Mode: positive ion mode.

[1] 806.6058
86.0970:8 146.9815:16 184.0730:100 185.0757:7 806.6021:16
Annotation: Likely formula C47H84NO7P ([M+H]+, ion C47H85NO7P+). Elutes at 21.7 min.

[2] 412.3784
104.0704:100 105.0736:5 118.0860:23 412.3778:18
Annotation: Likely formula C25H49NO3 ([M+H]+, ion C25H50NO3+). Likely class: Carboxylic acids and derivatives. Elutes at 18.3 min.

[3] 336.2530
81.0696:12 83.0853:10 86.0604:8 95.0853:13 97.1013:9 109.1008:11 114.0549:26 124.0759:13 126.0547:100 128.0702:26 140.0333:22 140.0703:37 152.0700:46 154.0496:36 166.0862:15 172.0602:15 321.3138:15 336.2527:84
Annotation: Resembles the [M+H]+ spectrum of a known compound (CCCCCCCCCCCCCC(=O)c1c(O)c(C)n(C)c1O, m/z 338.2690); the precursor differs by -H2. Likely C20H33NO3, observed as [M+H]+. The link is tentative. Elutes at 24.6 min.

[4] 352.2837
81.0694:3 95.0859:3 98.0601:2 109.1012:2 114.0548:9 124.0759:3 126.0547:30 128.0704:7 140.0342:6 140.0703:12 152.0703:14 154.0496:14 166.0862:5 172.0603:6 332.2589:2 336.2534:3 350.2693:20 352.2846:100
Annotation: Likely formula C21H37NO3 ([M+H]+, ion C21H38NO3+). Elutes at 24.8 min.

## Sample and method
Organism: Melophlus (sponge)
Study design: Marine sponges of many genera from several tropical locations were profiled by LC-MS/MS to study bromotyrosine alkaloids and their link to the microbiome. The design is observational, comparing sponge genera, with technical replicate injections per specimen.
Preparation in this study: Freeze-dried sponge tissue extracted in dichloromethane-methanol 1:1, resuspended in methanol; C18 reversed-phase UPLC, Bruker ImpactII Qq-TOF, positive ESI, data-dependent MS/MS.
Sample metadata: extract: dichloromethane-methanol (1:1); material: frozen sponge tissue; setting: Guam; method: C18 reversed phase, positive ESI, Bruker ImpactII Qq-TOF
Project: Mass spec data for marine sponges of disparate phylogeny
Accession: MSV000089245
